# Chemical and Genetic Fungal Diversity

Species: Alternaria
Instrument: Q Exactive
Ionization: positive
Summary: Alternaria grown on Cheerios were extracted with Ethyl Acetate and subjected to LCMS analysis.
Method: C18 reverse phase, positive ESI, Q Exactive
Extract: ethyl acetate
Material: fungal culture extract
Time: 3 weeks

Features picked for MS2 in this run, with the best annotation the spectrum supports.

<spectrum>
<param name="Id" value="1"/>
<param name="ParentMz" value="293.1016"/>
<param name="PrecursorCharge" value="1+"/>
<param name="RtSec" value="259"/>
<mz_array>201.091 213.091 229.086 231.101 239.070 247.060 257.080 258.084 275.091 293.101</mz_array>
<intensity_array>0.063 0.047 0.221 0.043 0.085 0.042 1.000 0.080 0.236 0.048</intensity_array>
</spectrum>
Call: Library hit: Altenuene; C15H16O6; [M+H]+; CC12CC(O)C(O)C=C1c1cc(OC)cc(O)c1C(=O)O2. (Organoheterocyclic compounds / Benzopyrans).
Peak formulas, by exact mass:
  293.101 = precursor
  275.091 = C15H15O5+
  257.080 = C15H13O4+
  239.070 = C15H11O3+
  231.101 = C14H15O3+
  229.086 = C14H13O3+
  213.091 = C14H13O2+
  201.091 = C13H13O2+

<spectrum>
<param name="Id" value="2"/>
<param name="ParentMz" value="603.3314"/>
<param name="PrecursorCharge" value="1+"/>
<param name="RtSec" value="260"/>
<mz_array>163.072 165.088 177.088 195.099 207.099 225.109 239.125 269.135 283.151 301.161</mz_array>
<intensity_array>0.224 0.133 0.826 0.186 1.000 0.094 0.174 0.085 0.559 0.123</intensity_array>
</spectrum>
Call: Unknown.

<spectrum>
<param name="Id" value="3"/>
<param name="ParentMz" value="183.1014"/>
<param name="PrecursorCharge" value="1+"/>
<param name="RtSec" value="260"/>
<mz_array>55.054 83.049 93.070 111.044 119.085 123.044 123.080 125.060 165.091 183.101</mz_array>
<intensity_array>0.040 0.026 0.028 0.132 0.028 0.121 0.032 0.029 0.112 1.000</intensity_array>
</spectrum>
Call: C10H15O3+; most likely C10H14O3 as [M+H]+. No structure assigned.
Peak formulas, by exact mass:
  183.101 = precursor
  165.091 = C10H13O2+
  125.060 = C7H9O2+
  123.080 = C8H11O+
  123.044 = C7H7O2+
  119.085 = C9H11+
  111.044 = C6H7O2+
  93.070 = C7H9+
  83.049 = C5H7O+
  55.054 = C4H7+

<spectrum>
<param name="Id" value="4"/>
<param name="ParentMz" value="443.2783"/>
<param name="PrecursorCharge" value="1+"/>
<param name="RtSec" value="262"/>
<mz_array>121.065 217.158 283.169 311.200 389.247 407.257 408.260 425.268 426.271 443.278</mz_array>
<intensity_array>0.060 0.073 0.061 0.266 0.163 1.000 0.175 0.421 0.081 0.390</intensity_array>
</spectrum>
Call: The ion is C27H39O5+.
Peak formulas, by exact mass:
  443.278 = precursor
  425.268 = C27H37O4+
  407.257 = C27H35O3+
  389.247 = C27H33O2+
  311.200 = C21H27O2+
  283.169 = C19H23O2+
  217.158 = C15H21O+
  121.065 = C8H9O+

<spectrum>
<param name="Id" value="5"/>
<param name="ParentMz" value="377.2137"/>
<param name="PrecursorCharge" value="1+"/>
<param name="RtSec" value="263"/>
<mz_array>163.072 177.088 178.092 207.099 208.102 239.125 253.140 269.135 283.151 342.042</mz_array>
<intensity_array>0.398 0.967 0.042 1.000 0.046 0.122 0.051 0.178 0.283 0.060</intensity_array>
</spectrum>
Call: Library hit: COCN(CO)c1nc(N(COC)COC)nc(N(COC)COC)n1; C14H28N6O6; [M+H]+.
Peak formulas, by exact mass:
  283.151 = C11H19N6O3+
  207.099 = C8H11N6O+
  177.088 = C7H9N6+
  163.072 = C6H7N6+

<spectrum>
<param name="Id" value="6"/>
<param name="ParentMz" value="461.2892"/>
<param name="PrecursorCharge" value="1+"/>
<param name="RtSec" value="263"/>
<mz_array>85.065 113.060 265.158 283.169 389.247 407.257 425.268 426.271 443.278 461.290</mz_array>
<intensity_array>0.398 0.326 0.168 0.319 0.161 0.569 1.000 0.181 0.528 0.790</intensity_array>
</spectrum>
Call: The ion is C27H41O6+.
Peak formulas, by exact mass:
  461.290 = precursor
  443.278 = C27H39O5+
  425.268 = C27H37O4+
  407.257 = C27H35O3+
  389.247 = C27H33O2+
  283.169 = C19H23O2+
  113.060 = C6H9O2+
  85.065 = C5H9O+

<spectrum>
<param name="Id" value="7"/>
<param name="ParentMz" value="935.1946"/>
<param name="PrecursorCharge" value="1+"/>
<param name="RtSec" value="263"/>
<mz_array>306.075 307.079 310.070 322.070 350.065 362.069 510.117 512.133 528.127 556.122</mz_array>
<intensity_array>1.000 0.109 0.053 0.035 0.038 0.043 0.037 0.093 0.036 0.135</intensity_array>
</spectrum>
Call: Unknown.

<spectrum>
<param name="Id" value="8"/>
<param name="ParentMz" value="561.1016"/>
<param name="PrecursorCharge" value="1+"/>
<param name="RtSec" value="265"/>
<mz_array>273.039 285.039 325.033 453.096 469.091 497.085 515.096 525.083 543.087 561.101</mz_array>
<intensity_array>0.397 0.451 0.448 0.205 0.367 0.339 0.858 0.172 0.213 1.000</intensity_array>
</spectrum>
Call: C29H21O12+; most likely C29H20O12 as [M+H]+. No structure assigned.
Peak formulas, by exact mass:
  561.101 = precursor
  515.096 = C28H19O10+
  497.085 = C28H17O9+
  469.091 = C27H17O8+
  453.096 = C27H17O7+
  325.033 = C17H9O7+
  285.039 = C15H9O6+
  273.039 = C14H9O6+
Ranked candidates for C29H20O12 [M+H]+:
  Alternarlactone B, COc1cc(O)c2c(c1)C1=CC(=O)C3(O)Oc4c(O)cc5oc(=O)c6c(O)cc(OC)cc6c5c4C3C1(C)OC2=O 11%
  Verrulactone E, COc1cc(O)c2c(c1)C1=CC(=O)C3(O)c4c(OC)cc(O)c5c(=O)oc6cc(O)c(O)c(c6c45)C3C1(C)OC2=O 5%
  not listed 84%

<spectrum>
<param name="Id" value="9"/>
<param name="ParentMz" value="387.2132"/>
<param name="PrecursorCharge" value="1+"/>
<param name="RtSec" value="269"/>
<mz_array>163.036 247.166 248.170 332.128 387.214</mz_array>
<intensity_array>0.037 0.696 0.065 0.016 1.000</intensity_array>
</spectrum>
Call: C21H32NaO5+; most likely C21H32O5 as [M+Na]+. No structure assigned.
Peak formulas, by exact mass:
  387.214 = precursor
  247.166 = C14H24NaO2+
  163.036 = C7H8NaO3+
Ranked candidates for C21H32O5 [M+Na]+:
  Talarolutin B, CC1CC(=O)C2=C(O1)OC1(C)CCC3C(C)(C)C(O)CC(O)C3(C)C1C2 22%
  Tricycloalternarene 6a, CC(CCC(O)C(C)(C)O)C1=CCC2(C)OC3=C(CC12)C(=O)CCC3O 11%
  Tricycloalternarene E, CC(CO)CCCC(C)C1=CCC2(C)OC3=C(CC12O)C(=O)C(O)CC3 11%
  Tricycloalternarene 6b, CC(CCC(O)C(C)(C)O)C1=CCC2(C)OC3=C(CC12)C(=O)C(O)CC3 8%
  not listed 48%

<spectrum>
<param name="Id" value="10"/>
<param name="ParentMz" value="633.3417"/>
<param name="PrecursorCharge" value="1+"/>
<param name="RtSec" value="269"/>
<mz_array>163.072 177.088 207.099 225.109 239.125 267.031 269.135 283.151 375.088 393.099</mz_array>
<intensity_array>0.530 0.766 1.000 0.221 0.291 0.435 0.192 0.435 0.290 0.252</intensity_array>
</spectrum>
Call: Unassigned.

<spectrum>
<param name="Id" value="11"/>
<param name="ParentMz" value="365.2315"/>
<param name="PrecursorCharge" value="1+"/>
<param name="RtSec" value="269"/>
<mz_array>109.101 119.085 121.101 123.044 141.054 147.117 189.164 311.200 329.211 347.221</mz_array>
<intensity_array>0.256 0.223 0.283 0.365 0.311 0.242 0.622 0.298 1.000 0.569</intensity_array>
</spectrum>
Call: The ion is C21H33O5+.
Peak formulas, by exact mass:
  347.221 = C21H31O4+
  329.211 = C21H29O3+
  311.200 = C21H27O2+
  189.164 = C14H21+
  147.117 = C11H15+
  141.054 = C7H9O3+
  123.044 = C7H7O2+
  121.101 = C9H13+
  119.085 = C9H11+
  109.101 = C8H13+

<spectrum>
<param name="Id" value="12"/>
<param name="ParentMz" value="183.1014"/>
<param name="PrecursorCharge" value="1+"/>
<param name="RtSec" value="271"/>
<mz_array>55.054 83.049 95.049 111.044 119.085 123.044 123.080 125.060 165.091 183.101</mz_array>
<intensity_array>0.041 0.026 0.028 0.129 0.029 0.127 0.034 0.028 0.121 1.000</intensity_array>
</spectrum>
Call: C10H15O3+; most likely C10H14O3 as [M+H]+. No structure assigned.
Peak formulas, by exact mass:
  183.101 = precursor
  165.091 = C10H13O2+
  125.060 = C7H9O2+
  123.080 = C8H11O+
  123.044 = C7H7O2+
  119.085 = C9H11+
  111.044 = C6H7O2+
  95.049 = C6H7O+
  83.049 = C5H7O+
  55.054 = C4H7+

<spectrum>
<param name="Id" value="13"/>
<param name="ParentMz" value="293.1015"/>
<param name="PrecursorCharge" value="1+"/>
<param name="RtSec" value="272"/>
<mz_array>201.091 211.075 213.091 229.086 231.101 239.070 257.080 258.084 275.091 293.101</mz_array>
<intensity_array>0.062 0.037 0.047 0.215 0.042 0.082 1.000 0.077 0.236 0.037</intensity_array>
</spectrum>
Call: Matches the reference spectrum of Altenuene. Formula C15H16O6, ion [M+H]+, structure COc1cc(O)c2c(c1)C1=CC(O)C(O)CC1(C)OC2=O. Compound class: Organoheterocyclic compounds > Benzopyrans.
Peak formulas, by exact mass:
  293.101 = precursor
  275.091 = C15H15O5+
  257.080 = C15H13O4+
  239.070 = C15H11O3+
  231.101 = C14H15O3+
  229.086 = C14H13O3+
  213.091 = C14H13O2+
  211.075 = C14H11O2+
  201.091 = C13H13O2+

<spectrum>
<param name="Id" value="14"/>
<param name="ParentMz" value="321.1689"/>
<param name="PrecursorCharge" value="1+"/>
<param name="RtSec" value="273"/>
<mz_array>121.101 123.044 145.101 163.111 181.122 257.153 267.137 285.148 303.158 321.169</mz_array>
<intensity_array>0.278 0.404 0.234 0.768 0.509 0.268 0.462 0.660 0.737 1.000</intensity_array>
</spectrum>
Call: C18H25O5+; most likely C18H24O5 as [M+H]+. No structure assigned.
Peak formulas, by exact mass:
  321.169 = precursor
  303.158 = C18H23O4+
  285.148 = C18H21O3+
  267.137 = C18H19O2+
  257.153 = C17H21O2+
  181.122 = C11H17O2+
  163.111 = C11H15O+
  145.101 = C11H13+
  123.044 = C7H7O2+
  121.101 = C9H13+
Ranked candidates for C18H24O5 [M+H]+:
  CC12CCC3C(CCC4(O)C(O)C(=O)C=CC34O)C1CCC2=O 4%
  Tricycloalternarene L, CC(CCC(=O)O)C1=CCC2(C)OC3=C(CC12)C(=O)CCC3O 3%
  Tricycloalternarene a, CC(CCC(=O)O)C1=CCC2(C)OC3=C(CC12)C(=O)C(O)CC3 3%
  not listed 90%

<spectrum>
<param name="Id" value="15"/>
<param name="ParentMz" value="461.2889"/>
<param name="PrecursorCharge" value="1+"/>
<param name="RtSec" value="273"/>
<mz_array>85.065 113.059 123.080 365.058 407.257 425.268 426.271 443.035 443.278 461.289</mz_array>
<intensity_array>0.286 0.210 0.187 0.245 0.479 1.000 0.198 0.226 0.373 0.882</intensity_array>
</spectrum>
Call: The ion is C27H41O6+.
Peak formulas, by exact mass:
  461.289 = precursor
  443.278 = C27H39O5+
  425.268 = C27H37O4+
  407.257 = C27H35O3+
  123.080 = C8H11O+
  113.059 = C6H9O2+
  85.065 = C5H9O+

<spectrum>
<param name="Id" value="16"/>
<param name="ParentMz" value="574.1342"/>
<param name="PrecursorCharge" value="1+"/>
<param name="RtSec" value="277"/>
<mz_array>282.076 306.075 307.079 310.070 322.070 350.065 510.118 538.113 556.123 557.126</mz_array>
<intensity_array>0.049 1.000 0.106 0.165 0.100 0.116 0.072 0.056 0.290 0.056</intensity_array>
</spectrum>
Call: C30H24NO11+; most likely C30H23NO11 as [M+H]+. No structure assigned.
Peak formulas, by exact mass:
  556.123 = C30H22NO10+
  538.113 = C30H20NO9+
  510.118 = C29H20NO8+
  350.065 = C19H12NO6+
  322.070 = C18H12NO5+
  310.070 = C17H12NO5+
  306.075 = C18H12NO4+
  282.076 = C16H12NO4+

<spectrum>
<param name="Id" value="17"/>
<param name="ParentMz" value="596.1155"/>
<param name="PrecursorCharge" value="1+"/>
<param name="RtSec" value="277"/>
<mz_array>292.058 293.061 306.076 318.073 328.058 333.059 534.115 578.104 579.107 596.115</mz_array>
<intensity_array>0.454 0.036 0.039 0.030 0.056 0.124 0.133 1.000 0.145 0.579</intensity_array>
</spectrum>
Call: C30H23NNaO11+; most likely C30H23NO11 as [M+Na]+. No structure assigned.
Peak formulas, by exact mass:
  596.115 = precursor
  578.104 = C30H21NNaO10+
  534.115 = C29H21NNaO8+
  333.059 = C16H13O8+
  328.058 = C18H11NNaO4+
  292.058 = C15H11NNaO4+

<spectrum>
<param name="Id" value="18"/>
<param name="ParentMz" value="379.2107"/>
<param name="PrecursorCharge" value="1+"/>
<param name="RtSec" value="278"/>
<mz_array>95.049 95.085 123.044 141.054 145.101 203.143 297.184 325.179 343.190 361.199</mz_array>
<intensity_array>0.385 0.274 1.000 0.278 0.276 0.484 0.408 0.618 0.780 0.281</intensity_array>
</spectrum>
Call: C21H31O6+; most likely C21H30O6 as [M+H]+. No structure assigned.
Peak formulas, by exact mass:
  343.190 = C21H27O4+
  325.179 = C21H25O3+
  297.184 = C20H25O2+
  203.143 = C14H19O+
  145.101 = C11H13+
  141.054 = C7H9O3+
  123.044 = C7H7O2+
  95.085 = C7H11+
  95.049 = C6H7O+

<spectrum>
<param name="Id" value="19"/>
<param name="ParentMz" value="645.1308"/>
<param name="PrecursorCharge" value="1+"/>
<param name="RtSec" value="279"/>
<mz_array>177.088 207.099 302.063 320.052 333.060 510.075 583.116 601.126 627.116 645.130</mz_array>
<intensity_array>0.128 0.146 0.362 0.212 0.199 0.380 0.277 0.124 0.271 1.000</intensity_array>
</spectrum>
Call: No confident match or formula.

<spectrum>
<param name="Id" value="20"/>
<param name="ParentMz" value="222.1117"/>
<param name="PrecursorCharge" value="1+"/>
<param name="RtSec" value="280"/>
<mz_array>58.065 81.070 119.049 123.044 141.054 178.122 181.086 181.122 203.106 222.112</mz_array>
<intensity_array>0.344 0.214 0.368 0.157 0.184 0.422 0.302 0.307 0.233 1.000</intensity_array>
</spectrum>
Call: The ion is C12H16NO3+.
Peak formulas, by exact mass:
  222.112 = precursor
  181.086 = C10H13O3+
  178.122 = C11H16NO+
  141.054 = C7H9O3+
  123.044 = C7H7O2+
  119.049 = C8H7O+
  81.070 = C6H9+
  58.065 = C3H8N+

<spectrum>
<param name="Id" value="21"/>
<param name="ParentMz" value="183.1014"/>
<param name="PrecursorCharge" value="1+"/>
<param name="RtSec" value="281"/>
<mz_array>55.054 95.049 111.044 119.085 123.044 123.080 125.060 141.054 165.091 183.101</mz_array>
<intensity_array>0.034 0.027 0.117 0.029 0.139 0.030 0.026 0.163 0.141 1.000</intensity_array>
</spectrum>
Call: C10H15O3+; most likely C10H14O3 as [M+H]+. No structure assigned.
Peak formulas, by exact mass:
  183.101 = precursor
  165.091 = C10H13O2+
  141.054 = C7H9O3+
  125.060 = C7H9O2+
  123.080 = C8H11O+
  123.044 = C7H7O2+
  119.085 = C9H11+
  111.044 = C6H7O2+
  95.049 = C6H7O+
  55.054 = C4H7+

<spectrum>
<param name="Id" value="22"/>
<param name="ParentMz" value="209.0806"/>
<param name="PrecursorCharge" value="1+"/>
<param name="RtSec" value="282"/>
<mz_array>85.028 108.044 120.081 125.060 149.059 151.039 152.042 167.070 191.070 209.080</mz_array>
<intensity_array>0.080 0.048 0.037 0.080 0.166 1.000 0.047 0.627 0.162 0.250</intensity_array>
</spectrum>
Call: The ion is C11H13O4+.
Peak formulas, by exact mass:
  209.080 = precursor
  191.070 = C11H11O3+
  167.070 = C9H11O3+
  151.039 = C8H7O3+
  149.059 = C9H9O2+
  125.060 = C7H9O2+
  85.028 = C4H5O2+

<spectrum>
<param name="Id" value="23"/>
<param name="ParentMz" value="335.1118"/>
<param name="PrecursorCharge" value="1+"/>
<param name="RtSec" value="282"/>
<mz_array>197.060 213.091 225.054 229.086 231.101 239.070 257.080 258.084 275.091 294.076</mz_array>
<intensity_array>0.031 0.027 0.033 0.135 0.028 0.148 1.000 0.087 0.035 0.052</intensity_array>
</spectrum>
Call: C17H19O7+; most likely C17H18O7 as [M+H]+. No structure assigned.
Peak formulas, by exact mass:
  257.080 = C15H13O4+
  239.070 = C15H11O3+
  229.086 = C14H13O3+

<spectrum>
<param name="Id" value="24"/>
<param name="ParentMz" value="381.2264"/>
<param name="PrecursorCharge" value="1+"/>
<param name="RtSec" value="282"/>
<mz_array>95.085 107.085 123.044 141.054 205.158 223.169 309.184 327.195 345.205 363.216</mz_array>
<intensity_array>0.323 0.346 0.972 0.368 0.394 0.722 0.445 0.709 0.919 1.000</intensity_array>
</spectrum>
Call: The ion is C21H33O6+.
Peak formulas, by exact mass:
  363.216 = C21H31O5+
  345.205 = C21H29O4+
  327.195 = C21H27O3+
  309.184 = C21H25O2+
  223.169 = C14H23O2+
  205.158 = C14H21O+
  141.054 = C7H9O3+
  123.044 = C7H7O2+
  107.085 = C8H11+
  95.085 = C7H11+

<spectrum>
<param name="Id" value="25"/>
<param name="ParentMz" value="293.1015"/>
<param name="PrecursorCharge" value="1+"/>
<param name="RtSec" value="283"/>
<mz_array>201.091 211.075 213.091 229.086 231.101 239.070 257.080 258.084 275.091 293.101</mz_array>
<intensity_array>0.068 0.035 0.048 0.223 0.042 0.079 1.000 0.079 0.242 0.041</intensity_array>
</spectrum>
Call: [M+H]+, C15H16O6, C1=C2c3cc(OC)cc(O)c3C(=O)OC2(C)CC(O)C1O, Altenuene [level 2]. Belongs to Benzopyrans.
Peak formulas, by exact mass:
  293.101 = precursor
  275.091 = C15H15O5+
  257.080 = C15H13O4+
  239.070 = C15H11O3+
  231.101 = C14H15O3+
  229.086 = C14H13O3+
  213.091 = C14H13O2+
  211.075 = C14H11O2+
  201.091 = C13H13O2+

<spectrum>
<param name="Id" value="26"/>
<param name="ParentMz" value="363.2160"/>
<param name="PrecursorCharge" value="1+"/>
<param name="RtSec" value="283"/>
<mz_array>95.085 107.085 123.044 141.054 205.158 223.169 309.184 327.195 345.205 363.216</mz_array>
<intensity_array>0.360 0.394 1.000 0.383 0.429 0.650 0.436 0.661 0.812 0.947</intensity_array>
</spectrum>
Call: The ion is C21H31O5+. Likely class: Prenol lipids.
Peak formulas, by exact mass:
  363.216 = precursor
  345.205 = C21H29O4+
  327.195 = C21H27O3+
  309.184 = C21H25O2+
  223.169 = C14H23O2+
  205.158 = C14H21O+
  141.054 = C7H9O3+
  123.044 = C7H7O2+
  107.085 = C8H11+
  95.085 = C7H11+

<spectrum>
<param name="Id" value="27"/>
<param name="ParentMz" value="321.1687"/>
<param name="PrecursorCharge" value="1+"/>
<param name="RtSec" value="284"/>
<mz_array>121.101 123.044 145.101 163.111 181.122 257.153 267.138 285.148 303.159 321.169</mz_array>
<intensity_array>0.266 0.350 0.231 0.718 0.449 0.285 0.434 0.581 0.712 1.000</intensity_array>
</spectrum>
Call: C18H25O5+; most likely C18H24O5 as [M+H]+. No structure assigned.
Peak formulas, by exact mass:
  321.169 = precursor
  303.159 = C18H23O4+
  285.148 = C18H21O3+
  267.138 = C18H19O2+
  257.153 = C17H21O2+
  181.122 = C11H17O2+
  163.111 = C11H15O+
  145.101 = C11H13+
  123.044 = C7H7O2+
  121.101 = C9H13+
Ranked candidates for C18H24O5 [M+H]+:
  CC12CCC3C(CCC4(O)C(O)C(=O)C=CC34O)C1CCC2=O 4%
  Tricycloalternarene L, CC(CCC(=O)O)C1=CCC2(C)OC3=C(CC12)C(=O)CCC3O 3%
  Tricycloalternarene a, CC(CCC(=O)O)C1=CCC2(C)OC3=C(CC12)C(=O)C(O)CC3 3%
  not listed 90%

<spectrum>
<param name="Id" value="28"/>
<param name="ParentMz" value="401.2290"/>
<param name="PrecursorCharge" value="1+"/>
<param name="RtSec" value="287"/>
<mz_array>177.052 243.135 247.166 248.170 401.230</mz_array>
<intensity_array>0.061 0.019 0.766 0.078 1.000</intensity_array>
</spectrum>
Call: C22H34NaO5+; most likely C22H34O5 as [M+Na]+. No structure assigned. Likely class: Prenol lipids.
Peak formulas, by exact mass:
  401.230 = precursor
  247.166 = C14H24NaO2+
  177.052 = C8H10NaO3+
Ranked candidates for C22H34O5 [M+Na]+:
  Tricycloalternarene 7b, COC1CCC2=C(CC3C(C(C)CCC(O)C(C)(C)O)=CCC3(C)O2)C1=O 9%
  Tricycloalternarene 7a, COC1CCC(=O)C2=C1OC1(C)CC=C(C(C)CCC(O)C(C)(C)O)C1C2 7%
  not listed 84%

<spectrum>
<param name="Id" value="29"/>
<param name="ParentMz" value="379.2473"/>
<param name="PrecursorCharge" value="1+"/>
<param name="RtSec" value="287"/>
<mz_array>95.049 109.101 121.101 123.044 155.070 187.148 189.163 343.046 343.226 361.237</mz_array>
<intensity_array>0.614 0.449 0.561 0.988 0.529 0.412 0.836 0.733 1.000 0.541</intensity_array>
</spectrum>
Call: The ion is C22H35O5+. Likely class: Prenol lipids.
Peak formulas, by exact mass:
  361.237 = C22H33O4+
  343.226 = C22H31O3+
  189.163 = C14H21+
  187.148 = C14H19+
  155.070 = C8H11O3+
  123.044 = C7H7O2+
  121.101 = C9H13+
  109.101 = C8H13+
  95.049 = C6H7O+

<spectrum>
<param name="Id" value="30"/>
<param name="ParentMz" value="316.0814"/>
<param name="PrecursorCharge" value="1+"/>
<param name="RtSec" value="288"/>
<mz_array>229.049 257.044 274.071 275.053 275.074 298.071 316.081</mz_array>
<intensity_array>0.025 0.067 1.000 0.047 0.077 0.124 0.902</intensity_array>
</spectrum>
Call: Tentative composition C16H14NO6+.
Peak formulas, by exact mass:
  316.081 = precursor
  298.071 = C16H12NO5+
  274.071 = C14H12NO5+
  257.044 = C14H9O5+
